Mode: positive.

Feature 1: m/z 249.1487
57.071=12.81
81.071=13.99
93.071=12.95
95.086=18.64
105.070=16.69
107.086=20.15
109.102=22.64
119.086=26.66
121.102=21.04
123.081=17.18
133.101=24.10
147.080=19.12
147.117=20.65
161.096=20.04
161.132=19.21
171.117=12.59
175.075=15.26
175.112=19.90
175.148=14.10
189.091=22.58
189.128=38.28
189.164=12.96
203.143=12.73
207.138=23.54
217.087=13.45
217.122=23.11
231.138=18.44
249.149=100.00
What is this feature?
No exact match. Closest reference: Walleminone, C=C1CC(O)C(O)C(C)C(=O)CC2C1CC2(C)C ([M+H-H2O]+ 235.1693), shifted by +13.9793 (+O -H2). That gives C15H21O3+. The formula is firmer than the structure. Observed at 618 s.
Annotated peaks: 81.071 = C6H9+; 93.071 = C7H9+; 95.086 = C7H11+; 105.070 = C8H9+; 107.086 = C8H11+; 109.102 = C8H13+; 119.086 = C9H11+; 147.080 = C10H11O+; 147.117 = C11H15+; 161.096 = C11H13O+ loss of C4H8O2; 161.132 = C12H17+ loss of C3H4O3; 171.117 = C13H15+ loss of C2H6O3; 175.075 = C11H11O2+ loss of C4H10O; 175.112 = C12H15O+ loss of C3H6O2; 175.148 = C13H19+ loss of C2H2O3; 189.091 = C12H13O2+ loss of C3H8O; 189.128 = C13H17O+ loss of C2H4O2; 203.143 = C14H19O+ loss of CH2O2; 231.138 = C15H19O2+ loss of H2O; 249.149 = precursor

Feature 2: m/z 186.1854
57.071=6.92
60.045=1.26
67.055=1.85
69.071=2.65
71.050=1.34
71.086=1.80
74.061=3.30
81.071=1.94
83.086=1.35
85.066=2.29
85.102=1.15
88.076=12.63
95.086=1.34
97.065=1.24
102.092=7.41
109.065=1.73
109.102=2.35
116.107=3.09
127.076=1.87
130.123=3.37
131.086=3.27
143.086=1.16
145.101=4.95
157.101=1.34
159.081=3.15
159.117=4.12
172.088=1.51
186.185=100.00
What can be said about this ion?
Likely formula C11H23NO ([M+H]+, ion C11H24NO+). (p = 0.97). Observed at 593 s.
Annotated peaks: 57.071 = C4H9+; 60.045 = C2H6NO+; 67.055 = C5H7+; 69.071 = C5H9+; 71.050 = C4H7O+; 71.086 = C5H11+; 74.061 = C3H8NO+; 81.071 = C6H9+; 83.086 = C6H11+; 85.066 = C5H9O+; 85.102 = C6H13+; 88.076 = C4H10NO+ loss of C7H14; 95.086 = C7H11+ loss of C4H13NO; 97.065 = C6H9O+ loss of C5H15N; 102.092 = C5H12NO+ loss of C6H12; 109.102 = C8H13+ loss of C3H11NO; 116.107 = C6H14NO+ loss of C5H10; 130.123 = C7H16NO+ loss of C4H8; 186.185 = precursor
Candidates for C11H23NO [M+H]+, with the chance of each: undecanamide, CCCCCCCCCCC(N)=O (27%); other (73%)

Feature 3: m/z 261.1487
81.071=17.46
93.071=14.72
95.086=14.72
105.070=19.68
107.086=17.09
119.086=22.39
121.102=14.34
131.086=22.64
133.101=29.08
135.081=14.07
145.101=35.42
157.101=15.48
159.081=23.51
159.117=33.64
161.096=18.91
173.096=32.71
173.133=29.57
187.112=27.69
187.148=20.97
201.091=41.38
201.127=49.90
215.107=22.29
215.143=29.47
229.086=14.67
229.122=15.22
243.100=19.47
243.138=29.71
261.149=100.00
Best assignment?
Composition C16H21O3+; not identified further. (p = 1.00). Observed at 554 s.
Annotated peaks: 81.071 = C6H9+; 93.071 = C7H9+; 95.086 = C7H11+; 105.070 = C8H9+; 107.086 = C8H11+; 119.086 = C9H11+; 131.086 = C10H11+; 135.081 = C9H11O+; 145.101 = C11H13+; 157.101 = C12H13+; 159.081 = C11H11O+; 159.117 = C12H15+; 161.096 = C11H13O+; 173.096 = C12H13O+ loss of C4H8O2; 173.133 = C13H17+ loss of C3H4O3; 187.112 = C13H15O+ loss of C3H6O2; 187.148 = C14H19+ loss of C2H2O3; 201.091 = C13H13O2+ loss of C3H8O; 201.127 = C14H17O+ loss of C2H4O2; 215.107 = C14H15O2+ loss of C2H6O; 215.143 = C15H19O+ loss of CH2O2; 229.122 = C15H17O2+ loss of CH4O; 243.138 = C16H19O2+ loss of H2O; 261.149 = precursor

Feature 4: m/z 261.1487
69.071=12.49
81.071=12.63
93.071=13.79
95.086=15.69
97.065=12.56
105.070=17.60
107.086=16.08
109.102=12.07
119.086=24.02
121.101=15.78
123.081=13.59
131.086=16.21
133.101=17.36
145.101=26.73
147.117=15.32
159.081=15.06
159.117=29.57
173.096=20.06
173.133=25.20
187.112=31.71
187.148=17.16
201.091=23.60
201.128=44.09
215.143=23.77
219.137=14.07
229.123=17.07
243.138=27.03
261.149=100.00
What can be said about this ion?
Composition C16H21O3+; not identified further. (p = 1.00). Observed at 611 s.
Annotated peaks: 69.071 = C5H9+; 81.071 = C6H9+; 93.071 = C7H9+; 95.086 = C7H11+; 97.065 = C6H9O+; 105.070 = C8H9+; 107.086 = C8H11+; 109.102 = C8H13+; 119.086 = C9H11+; 131.086 = C10H11+; 145.101 = C11H13+; 147.117 = C11H15+; 159.081 = C11H11O+; 159.117 = C12H15+; 173.096 = C12H13O+ loss of C4H8O2; 173.133 = C13H17+ loss of C3H4O3; 187.112 = C13H15O+ loss of C3H6O2; 187.148 = C14H19+ loss of C2H2O3; 201.091 = C13H13O2+ loss of C3H8O; 201.128 = C14H17O+ loss of C2H4O2; 215.143 = C15H19O+ loss of CH2O2; 229.123 = C15H17O2+ loss of CH4O; 243.138 = C16H19O2+ loss of H2O; 261.149 = precursor

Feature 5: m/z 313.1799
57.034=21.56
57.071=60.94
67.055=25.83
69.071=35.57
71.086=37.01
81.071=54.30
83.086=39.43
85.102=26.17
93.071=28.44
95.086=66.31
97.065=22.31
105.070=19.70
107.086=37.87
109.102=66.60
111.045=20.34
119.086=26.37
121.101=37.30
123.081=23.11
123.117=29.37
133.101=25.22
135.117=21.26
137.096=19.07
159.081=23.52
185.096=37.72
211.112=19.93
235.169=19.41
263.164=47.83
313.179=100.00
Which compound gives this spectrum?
Composition C20H25O3+; not identified further. (p = 0.99). Observed at 607 s.
Annotated peaks: 57.034 = C3H5O+; 57.071 = C4H9+; 67.055 = C5H7+; 69.071 = C5H9+; 71.086 = C5H11+; 81.071 = C6H9+; 83.086 = C6H11+; 85.102 = C6H13+; 93.071 = C7H9+; 95.086 = C7H11+; 97.065 = C6H9O+; 105.070 = C8H9+; 107.086 = C8H11+; 109.102 = C8H13+; 111.045 = C6H7O2+; 119.086 = C9H11+; 123.117 = C9H15+; 135.117 = C10H15+; 137.096 = C9H13O+; 159.081 = C11H11O+; 185.096 = C13H13O+; 211.112 = C15H15O+; 263.164 = C16H23O3+ loss of C4H2; 313.179 = precursor

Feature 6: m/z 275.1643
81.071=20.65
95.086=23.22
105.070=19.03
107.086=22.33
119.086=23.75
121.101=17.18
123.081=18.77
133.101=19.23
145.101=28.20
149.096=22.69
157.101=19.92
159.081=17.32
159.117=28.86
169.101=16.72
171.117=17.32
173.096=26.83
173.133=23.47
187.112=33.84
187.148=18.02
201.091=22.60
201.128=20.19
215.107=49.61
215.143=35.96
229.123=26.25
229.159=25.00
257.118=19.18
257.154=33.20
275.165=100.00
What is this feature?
Composition C17H23O3+; not identified further. (p = 1.00). Observed at 554 s.
Annotated peaks: 81.071 = C6H9+; 95.086 = C7H11+; 105.070 = C8H9+; 107.086 = C8H11+; 119.086 = C9H11+; 145.101 = C11H13+; 149.096 = C10H13O+; 157.101 = C12H13+; 159.081 = C11H11O+; 159.117 = C12H15+; 169.101 = C13H13+; 171.117 = C13H15+; 173.096 = C12H13O+; 173.133 = C13H17+; 187.112 = C13H15O+ loss of C4H8O2; 187.148 = C14H19+ loss of C3H4O3; 201.091 = C13H13O2+ loss of C4H10O; 201.128 = C14H17O+ loss of C3H6O2; 215.107 = C14H15O2+ loss of C3H8O; 215.143 = C15H19O+ loss of C2H4O2; 229.123 = C15H17O2+ loss of C2H6O; 229.159 = C16H21O+ loss of CH2O2; 257.154 = C17H21O2+ loss of H2O; 275.165 = precursor

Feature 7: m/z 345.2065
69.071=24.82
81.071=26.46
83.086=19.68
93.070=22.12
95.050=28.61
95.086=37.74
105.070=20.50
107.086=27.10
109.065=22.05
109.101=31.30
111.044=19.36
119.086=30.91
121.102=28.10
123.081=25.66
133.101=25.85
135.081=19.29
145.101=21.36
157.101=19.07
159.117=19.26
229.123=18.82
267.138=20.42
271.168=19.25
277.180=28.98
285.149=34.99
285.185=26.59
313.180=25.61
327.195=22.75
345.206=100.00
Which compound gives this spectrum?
Composition C21H29O4+; not identified further. (p = 1.00). Observed at 619 s.
Annotated peaks: 69.071 = C5H9+; 81.071 = C6H9+; 83.086 = C6H11+; 93.070 = C7H9+; 95.050 = C6H7O+; 95.086 = C7H11+; 105.070 = C8H9+; 107.086 = C8H11+; 109.065 = C7H9O+; 109.101 = C8H13+; 111.044 = C6H7O2+; 119.086 = C9H11+; 135.081 = C9H11O+; 145.101 = C11H13+; 157.101 = C12H13+; 159.117 = C12H15+; 229.123 = C15H17O2+; 267.138 = C18H19O2+ loss of C3H10O2; 277.180 = C17H25O3+ loss of C4H4O; 285.149 = C18H21O3+ loss of C3H8O; 285.185 = C19H25O2+ loss of C2H4O2; 313.180 = C20H25O3+ loss of CH4O; 327.195 = C21H27O3+ loss of H2O; 345.206 = precursor

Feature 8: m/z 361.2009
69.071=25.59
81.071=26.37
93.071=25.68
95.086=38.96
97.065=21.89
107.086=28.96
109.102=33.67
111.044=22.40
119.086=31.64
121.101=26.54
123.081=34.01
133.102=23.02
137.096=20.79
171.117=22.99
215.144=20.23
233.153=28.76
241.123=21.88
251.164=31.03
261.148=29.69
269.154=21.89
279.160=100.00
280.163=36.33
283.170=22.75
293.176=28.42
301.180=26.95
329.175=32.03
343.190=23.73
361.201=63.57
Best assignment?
Composition C21H29O5+; not identified further. (p = 1.00). Observed at 617 s.
Annotated peaks: 69.071 = C5H9+; 81.071 = C6H9+; 93.071 = C7H9+; 95.086 = C7H11+; 97.065 = C6H9O+; 107.086 = C8H11+; 109.102 = C8H13+; 111.044 = C6H7O2+; 119.086 = C9H11+; 137.096 = C9H13O+; 171.117 = C13H15+; 215.144 = C15H19O+; 233.153 = C15H21O2+; 241.123 = C16H17O2+; 251.164 = C15H23O3+; 261.148 = C16H21O3+; 269.154 = C18H21O2+ loss of C3H8O3; 279.160 = C16H23O4+ loss of C5H6O; 283.170 = C19H23O2+ loss of C2H6O3; 293.176 = C17H25O4+ loss of C4H4O; 301.180 = C19H25O3+ loss of C2H4O2; 329.175 = C20H25O4+ loss of CH4O; 343.190 = C21H27O4+ loss of H2O; 361.201 = precursor

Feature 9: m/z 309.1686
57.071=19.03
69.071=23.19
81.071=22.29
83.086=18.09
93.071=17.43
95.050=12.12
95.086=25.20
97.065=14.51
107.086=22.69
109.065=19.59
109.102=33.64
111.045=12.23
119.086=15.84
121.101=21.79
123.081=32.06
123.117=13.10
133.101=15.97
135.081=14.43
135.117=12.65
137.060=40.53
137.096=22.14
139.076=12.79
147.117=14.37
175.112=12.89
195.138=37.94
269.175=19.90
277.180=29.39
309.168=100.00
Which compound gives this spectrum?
Likely formula C15H26O5 ([M+Na]+, ion C15H26NaO5+). Another ion of the same compound would help confirm this. (p = 0.90). Observed at 628 s.
Annotated peaks: 57.071 = C4H9+; 69.071 = C5H9+; 81.071 = C6H9+; 83.086 = C6H11+; 93.071 = C7H9+; 95.050 = C6H7O+; 95.086 = C7H11+; 97.065 = C6H9O+; 107.086 = C8H11+; 109.065 = C7H9O+; 109.102 = C8H13+; 111.045 = C6H7O2+; 119.086 = C9H11+; 123.117 = C9H15+; 135.081 = C9H11O+; 135.117 = C10H15+; 137.060 = C8H9O2+; 137.096 = C9H13O+; 139.076 = C8H11O2+; 147.117 = C11H15+; 175.112 = C12H15O+; 195.138 = C12H19O2+; 309.168 = precursor

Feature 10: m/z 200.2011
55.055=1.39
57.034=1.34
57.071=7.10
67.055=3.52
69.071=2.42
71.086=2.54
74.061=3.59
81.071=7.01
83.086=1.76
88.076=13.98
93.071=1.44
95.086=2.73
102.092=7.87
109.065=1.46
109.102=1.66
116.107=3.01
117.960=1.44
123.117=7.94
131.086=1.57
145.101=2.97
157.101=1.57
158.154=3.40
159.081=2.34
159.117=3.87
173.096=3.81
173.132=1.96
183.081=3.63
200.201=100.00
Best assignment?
Likely formula C12H25NO ([M+H]+, ion C12H26NO+). (p = 0.95). Observed at 621 s.
Annotated peaks: 55.055 = C4H7+; 57.034 = C3H5O+; 57.071 = C4H9+; 67.055 = C5H7+; 69.071 = C5H9+; 71.086 = C5H11+; 74.061 = C3H8NO+; 81.071 = C6H9+; 83.086 = C6H11+; 88.076 = C4H10NO+; 93.071 = C7H9+; 95.086 = C7H11+; 102.092 = C5H12NO+ loss of C7H14; 109.102 = C8H13+ loss of C4H13NO; 116.107 = C6H14NO+ loss of C6H12; 123.117 = C9H15+ loss of C3H11NO; 158.154 = C9H20NO+ loss of C3H6; 200.201 = precursor

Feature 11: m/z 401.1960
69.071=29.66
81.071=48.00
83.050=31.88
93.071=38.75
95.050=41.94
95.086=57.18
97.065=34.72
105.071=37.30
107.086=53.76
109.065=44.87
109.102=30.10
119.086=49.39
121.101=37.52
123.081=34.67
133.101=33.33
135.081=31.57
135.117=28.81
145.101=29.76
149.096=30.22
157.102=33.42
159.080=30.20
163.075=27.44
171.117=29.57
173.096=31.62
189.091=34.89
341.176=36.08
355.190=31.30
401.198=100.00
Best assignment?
Composition C23H29O6+; not identified further. (p = 1.00). Observed at 539 s.
Annotated peaks: 69.071 = C5H9+; 81.071 = C6H9+; 83.050 = C5H7O+; 93.071 = C7H9+; 95.050 = C6H7O+; 95.086 = C7H11+; 97.065 = C6H9O+; 105.071 = C8H9+; 107.086 = C8H11+; 109.065 = C7H9O+; 109.102 = C8H13+; 119.086 = C9H11+; 135.081 = C9H11O+; 135.117 = C10H15+; 145.101 = C11H13+; 149.096 = C10H13O+; 157.102 = C12H13+; 159.080 = C11H11O+; 163.075 = C10H11O2+; 171.117 = C13H15+; 173.096 = C12H13O+; 189.091 = C12H13O2+; 341.176 = C21H25O4+ loss of C2H4O2; 355.190 = C22H27O4+ loss of CH2O2; 401.198 = precursor

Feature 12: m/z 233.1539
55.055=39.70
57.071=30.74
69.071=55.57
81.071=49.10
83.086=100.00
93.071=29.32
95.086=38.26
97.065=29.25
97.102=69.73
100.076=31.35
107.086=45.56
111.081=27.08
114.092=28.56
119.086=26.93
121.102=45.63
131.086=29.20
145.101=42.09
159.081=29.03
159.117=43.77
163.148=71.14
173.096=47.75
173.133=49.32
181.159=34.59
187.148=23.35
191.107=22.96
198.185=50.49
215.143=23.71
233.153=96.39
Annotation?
Composition C15H21O2+; not identified further. (p = 1.00). Observed at 613 s.
Annotated peaks: 55.055 = C4H7+; 57.071 = C4H9+; 69.071 = C5H9+; 81.071 = C6H9+; 83.086 = C6H11+; 93.071 = C7H9+; 95.086 = C7H11+; 97.065 = C6H9O+; 97.102 = C7H13+; 107.086 = C8H11+; 111.081 = C7H11O+; 119.086 = C9H11+; 131.086 = C10H11+; 145.101 = C11H13+ loss of C4H8O2; 159.081 = C11H11O+ loss of C4H10O; 159.117 = C12H15+ loss of C3H6O2; 163.148 = C12H19+ loss of C3H2O2; 173.096 = C12H13O+ loss of C3H8O; 173.133 = C13H17+ loss of C2H4O2; 187.148 = C14H19+ loss of CH2O2; 191.107 = C12H15O2+ loss of C3H6; 215.143 = C15H19O+ loss of H2O; 233.153 = precursor

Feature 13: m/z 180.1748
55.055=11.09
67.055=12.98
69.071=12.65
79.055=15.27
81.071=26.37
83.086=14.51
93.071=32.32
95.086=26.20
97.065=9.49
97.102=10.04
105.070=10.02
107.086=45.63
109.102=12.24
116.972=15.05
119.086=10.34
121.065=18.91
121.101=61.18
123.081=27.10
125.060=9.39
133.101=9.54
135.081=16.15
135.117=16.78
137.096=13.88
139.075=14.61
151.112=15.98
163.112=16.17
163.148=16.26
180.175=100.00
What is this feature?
Composition C12H22N+; not identified further. (p = 1.00). Observed at 561 s.
Annotated peaks: 55.055 = C4H7+; 67.055 = C5H7+; 69.071 = C5H9+; 79.055 = C6H7+; 81.071 = C6H9+ loss of C6H13N; 83.086 = C6H11+ loss of C6H11N; 93.071 = C7H9+ loss of C5H13N; 95.086 = C7H11+ loss of C5H11N; 97.102 = C7H13+ loss of C5H9N; 107.086 = C8H11+ loss of C4H11N; 109.102 = C8H13+ loss of C4H9N; 135.117 = C10H15+ loss of C2H7N; 163.148 = C12H19+ loss of NH3; 180.175 = precursor

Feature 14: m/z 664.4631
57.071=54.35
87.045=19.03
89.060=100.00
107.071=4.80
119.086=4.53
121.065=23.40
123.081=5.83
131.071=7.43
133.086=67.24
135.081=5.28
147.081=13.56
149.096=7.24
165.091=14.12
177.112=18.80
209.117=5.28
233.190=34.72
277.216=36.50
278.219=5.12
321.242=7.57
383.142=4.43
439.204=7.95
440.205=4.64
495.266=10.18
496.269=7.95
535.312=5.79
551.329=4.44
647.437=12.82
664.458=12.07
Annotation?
Likely formula C34H62O11 ([M+NH4]+, ion C34H66NO11+). (p = 0.98). Observed at 625 s.
Annotated peaks: 57.071 = C4H9+; 87.045 = C4H7O2+; 89.060 = C4H9O2+; 107.071 = C4H11O3+; 119.086 = C9H11+; 121.065 = C8H9O+; 131.071 = C6H11O3+; 135.081 = C9H11O+; 147.081 = C10H11O+; 149.096 = C10H13O+; 165.091 = C10H13O2+; 177.112 = C8H17O4+; 209.117 = C12H17O3+; 233.190 = C16H25O+; 277.216 = C18H29O2+; 321.242 = C20H33O3+; 535.312 = C26H47O11+; 647.437 = C34H63O11+ loss of NH3; 664.458 = precursor
Candidates for C34H62O11 [M+NH4]+, with the chance of each: Oxtoxynol-10, CC(C)(C)CC(C)(C)c1ccc(OCCOCCOCCOCCOCCOCCOCCOCCOCCOCCO)cc1 (48%); CCCCCCCCc1ccc(OCCOCCOCCOCCOCCOCCOCCOCCOCCOCCO)cc1 (10%); other (42%)

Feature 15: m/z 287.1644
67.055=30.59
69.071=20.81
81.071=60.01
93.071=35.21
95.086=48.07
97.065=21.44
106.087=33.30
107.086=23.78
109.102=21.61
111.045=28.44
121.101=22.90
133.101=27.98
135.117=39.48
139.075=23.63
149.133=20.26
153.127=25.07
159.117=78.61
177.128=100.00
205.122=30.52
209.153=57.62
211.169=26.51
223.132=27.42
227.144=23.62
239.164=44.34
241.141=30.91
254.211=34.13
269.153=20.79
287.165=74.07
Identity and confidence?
Composition C18H23O3+; not identified further. (p = 0.99). Observed at 627 s.
Annotated peaks: 67.055 = C5H7+; 69.071 = C5H9+; 81.071 = C6H9+; 93.071 = C7H9+; 95.086 = C7H11+; 97.065 = C6H9O+; 107.086 = C8H11+; 109.102 = C8H13+; 111.045 = C6H7O2+; 135.117 = C10H15+; 139.075 = C8H11O2+; 149.133 = C11H17+; 153.127 = C10H17O+; 159.117 = C12H15+; 177.128 = C12H17O+; 205.122 = C13H17O2+ loss of C5H6O; 227.144 = C16H19O+ loss of C2H4O2; 269.153 = C18H21O2+ loss of H2O; 287.165 = precursor

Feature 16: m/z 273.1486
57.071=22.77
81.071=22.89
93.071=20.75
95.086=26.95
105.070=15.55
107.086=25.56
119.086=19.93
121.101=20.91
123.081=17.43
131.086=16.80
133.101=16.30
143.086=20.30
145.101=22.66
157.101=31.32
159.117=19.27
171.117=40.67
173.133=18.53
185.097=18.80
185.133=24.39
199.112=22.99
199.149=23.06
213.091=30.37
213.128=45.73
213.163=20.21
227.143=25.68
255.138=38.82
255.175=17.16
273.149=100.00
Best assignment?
Composition C17H21O3+; not identified further. (p = 1.00). Observed at 573 s.
Annotated peaks: 57.071 = C4H9+; 81.071 = C6H9+; 93.071 = C7H9+; 95.086 = C7H11+; 105.070 = C8H9+; 107.086 = C8H11+; 119.086 = C9H11+; 131.086 = C10H11+; 143.086 = C11H11+; 145.101 = C11H13+; 157.101 = C12H13+; 159.117 = C12H15+; 171.117 = C13H15+; 173.133 = C13H17+; 185.097 = C13H13O+ loss of C4H8O2; 185.133 = C14H17+ loss of C3H4O3; 199.112 = C14H15O+ loss of C3H6O2; 199.149 = C15H19+ loss of C2H2O3; 213.091 = C14H13O2+ loss of C3H8O; 213.128 = C15H17O+ loss of C2H4O2; 227.143 = C16H19O+ loss of CH2O2; 255.138 = C17H19O2+ loss of H2O; 273.149 = precursor

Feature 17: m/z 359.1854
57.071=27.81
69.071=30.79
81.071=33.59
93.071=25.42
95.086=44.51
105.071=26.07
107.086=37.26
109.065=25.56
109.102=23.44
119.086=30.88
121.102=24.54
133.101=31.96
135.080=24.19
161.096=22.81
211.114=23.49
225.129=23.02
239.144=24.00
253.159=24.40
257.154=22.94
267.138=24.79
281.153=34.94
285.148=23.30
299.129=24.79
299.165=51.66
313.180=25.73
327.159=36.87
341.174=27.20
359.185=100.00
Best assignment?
Composition C21H27O5+; not identified further. (p = 1.00). Observed at 580 s.
Annotated peaks: 57.071 = C4H9+; 69.071 = C5H9+; 81.071 = C6H9+; 93.071 = C7H9+; 95.086 = C7H11+; 105.071 = C8H9+; 107.086 = C8H11+; 109.065 = C7H9O+; 109.102 = C8H13+; 119.086 = C9H11+; 135.080 = C9H11O+; 161.096 = C11H13O+; 225.129 = C16H17O+; 239.144 = C17H19O+; 253.159 = C18H21O+; 257.154 = C17H21O2+; 267.138 = C18H19O2+ loss of C3H8O3; 281.153 = C19H21O2+ loss of C2H6O3; 285.148 = C18H21O3+ loss of C3H6O2; 299.129 = C18H19O4+ loss of C3H8O; 299.165 = C19H23O3+ loss of C2H4O2; 313.180 = C20H25O3+ loss of CH2O2; 327.159 = C20H23O4+ loss of CH4O; 359.185 = precursor

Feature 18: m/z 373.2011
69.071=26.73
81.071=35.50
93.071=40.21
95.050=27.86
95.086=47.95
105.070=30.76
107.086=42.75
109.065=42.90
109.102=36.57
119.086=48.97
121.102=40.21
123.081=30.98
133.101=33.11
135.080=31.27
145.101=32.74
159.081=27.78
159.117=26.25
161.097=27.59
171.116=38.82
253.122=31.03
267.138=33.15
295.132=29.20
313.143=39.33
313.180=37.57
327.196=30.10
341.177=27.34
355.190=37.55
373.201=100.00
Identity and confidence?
Composition C22H29O5+; not identified further. (p = 1.00). Observed at 565 s.
Annotated peaks: 69.071 = C5H9+; 81.071 = C6H9+; 93.071 = C7H9+; 95.050 = C6H7O+; 95.086 = C7H11+; 105.070 = C8H9+; 107.086 = C8H11+; 109.065 = C7H9O+; 109.102 = C8H13+; 119.086 = C9H11+; 135.080 = C9H11O+; 145.101 = C11H13+; 159.081 = C11H11O+; 159.117 = C12H15+; 161.097 = C11H13O+; 253.122 = C17H17O2+; 267.138 = C18H19O2+; 295.132 = C19H19O3+ loss of C3H10O2; 313.143 = C19H21O4+ loss of C3H8O; 313.180 = C20H25O3+ loss of C2H4O2; 327.196 = C21H27O3+ loss of CH2O2; 341.177 = C21H25O4+ loss of CH4O; 355.190 = C22H27O4+ loss of H2O; 373.201 = precursor

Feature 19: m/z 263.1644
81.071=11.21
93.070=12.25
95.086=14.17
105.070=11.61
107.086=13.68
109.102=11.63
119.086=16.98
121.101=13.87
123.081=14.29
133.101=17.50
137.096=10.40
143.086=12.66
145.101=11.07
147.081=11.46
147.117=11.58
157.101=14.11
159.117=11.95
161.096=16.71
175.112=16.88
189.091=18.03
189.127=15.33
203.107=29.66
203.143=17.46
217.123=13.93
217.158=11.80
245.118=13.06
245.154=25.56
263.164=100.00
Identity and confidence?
Level 3: related to the [M+H]+ ion of Damsin, C=C1C(=O)OC2C1CCC(C)C1CCC(=O)C12C, with +CH2 (+14.0157 Da). That gives C16H22O3 ([M+H]+). The link is tentative. Observed at 565 s.
Annotated peaks: 81.071 = C6H9+; 93.070 = C7H9+; 95.086 = C7H11+; 105.070 = C8H9+; 107.086 = C8H11+; 109.102 = C8H13+; 119.086 = C9H11+; 137.096 = C9H13O+; 143.086 = C11H11+; 145.101 = C11H13+; 147.081 = C10H11O+; 147.117 = C11H15+; 157.101 = C12H13+; 159.117 = C12H15+; 161.096 = C11H13O+; 175.112 = C12H15O+ loss of C4H8O2; 189.091 = C12H13O2+ loss of C4H10O; 189.127 = C13H17O+ loss of C3H6O2; 203.107 = C13H15O2+ loss of C3H8O; 203.143 = C14H19O+ loss of C2H4O2; 245.154 = C16H21O2+ loss of H2O; 263.164 = precursor

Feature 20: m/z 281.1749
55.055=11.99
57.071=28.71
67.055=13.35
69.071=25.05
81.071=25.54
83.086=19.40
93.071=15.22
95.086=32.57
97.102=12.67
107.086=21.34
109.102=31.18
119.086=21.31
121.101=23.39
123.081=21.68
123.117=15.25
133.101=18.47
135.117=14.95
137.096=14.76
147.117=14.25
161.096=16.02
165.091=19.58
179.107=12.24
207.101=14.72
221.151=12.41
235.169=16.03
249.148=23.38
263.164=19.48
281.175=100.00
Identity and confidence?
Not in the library, but it fragments like Walleminone (C=C1CC(O)C(O)C(C)C(=O)CC2C1CC2(C)C) offset by +27.9949 = +CO. Formula C16H24O4, [M+H]+. Treat the relationship as a lead only. Observed at 625 s.
Annotated peaks: 57.071 = C4H9+; 67.055 = C5H7+; 69.071 = C5H9+; 81.071 = C6H9+; 83.086 = C6H11+; 93.071 = C7H9+; 95.086 = C7H11+; 107.086 = C8H11+; 109.102 = C8H13+; 119.086 = C9H11+; 123.117 = C9H15+; 135.117 = C10H15+; 137.096 = C9H13O+; 147.117 = C11H15+; 161.096 = C11H13O+; 165.091 = C10H13O2+; 179.107 = C11H15O2+; 235.169 = C15H23O2+ loss of CH2O2; 263.164 = C16H23O3+ loss of H2O; 281.175 = precursor

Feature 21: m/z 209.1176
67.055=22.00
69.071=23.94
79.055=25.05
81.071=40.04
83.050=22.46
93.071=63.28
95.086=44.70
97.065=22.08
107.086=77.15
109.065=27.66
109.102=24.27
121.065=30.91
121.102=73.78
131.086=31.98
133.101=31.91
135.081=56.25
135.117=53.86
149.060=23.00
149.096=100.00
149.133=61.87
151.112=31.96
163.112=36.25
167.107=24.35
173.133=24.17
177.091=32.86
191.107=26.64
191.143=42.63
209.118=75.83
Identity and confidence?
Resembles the [M+H-2H2O]+ spectrum of Dihydrojasmonic Acid (CCCCCC1C(=O)CCC1CC(=O)O, m/z 177.1274); the precursor differs by +O2. That gives C12H17O3+. Treat the relationship as a lead only. Observed at 557 s.
Annotated peaks: 67.055 = C5H7+; 69.071 = C5H9+; 79.055 = C6H7+; 81.071 = C6H9+; 83.050 = C5H7O+; 93.071 = C7H9+; 95.086 = C7H11+; 97.065 = C6H9O+; 107.086 = C8H11+; 109.065 = C7H9O+; 109.102 = C8H13+; 121.065 = C8H9O+ loss of C4H8O2; 131.086 = C10H11+ loss of C2H6O3; 135.081 = C9H11O+ loss of C3H6O2; 135.117 = C10H15+ loss of C2H2O3; 149.060 = C9H9O2+ loss of C3H8O; 149.096 = C10H13O+ loss of C2H4O2; 167.107 = C10H15O2+ loss of C2H2O; 191.107 = C12H15O2+ loss of H2O; 209.118 = precursor

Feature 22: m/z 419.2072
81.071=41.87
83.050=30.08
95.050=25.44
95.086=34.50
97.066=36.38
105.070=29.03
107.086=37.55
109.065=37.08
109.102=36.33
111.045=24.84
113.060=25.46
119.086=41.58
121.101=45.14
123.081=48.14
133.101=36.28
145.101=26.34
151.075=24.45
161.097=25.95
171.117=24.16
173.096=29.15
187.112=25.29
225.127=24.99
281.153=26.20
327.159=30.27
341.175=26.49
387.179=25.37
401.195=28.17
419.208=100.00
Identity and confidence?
Composition C23H31O7+; not identified further. (p = 1.00). Observed at 579 s.
Annotated peaks: 81.071 = C6H9+; 83.050 = C5H7O+; 95.050 = C6H7O+; 95.086 = C7H11+; 97.066 = C6H9O+; 105.070 = C8H9+; 107.086 = C8H11+; 109.065 = C7H9O+; 109.102 = C8H13+; 111.045 = C6H7O2+; 113.060 = C6H9O2+; 119.086 = C9H11+; 145.101 = C11H13+; 151.075 = C9H11O2+; 161.097 = C11H13O+; 171.117 = C13H15+; 173.096 = C12H13O+; 187.112 = C13H15O+; 281.153 = C19H21O2+; 327.159 = C20H23O4+ loss of C3H8O3; 341.175 = C21H25O4+ loss of C2H6O3; 401.195 = C23H29O6+ loss of H2O; 419.208 = precursor

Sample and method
Source given for the study: environmental samples
Study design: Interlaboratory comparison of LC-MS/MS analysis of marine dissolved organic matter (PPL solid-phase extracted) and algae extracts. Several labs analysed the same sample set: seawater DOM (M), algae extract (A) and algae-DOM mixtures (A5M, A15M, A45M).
Method: laboratory 12
Extract: PPL solid-phase extraction
Material: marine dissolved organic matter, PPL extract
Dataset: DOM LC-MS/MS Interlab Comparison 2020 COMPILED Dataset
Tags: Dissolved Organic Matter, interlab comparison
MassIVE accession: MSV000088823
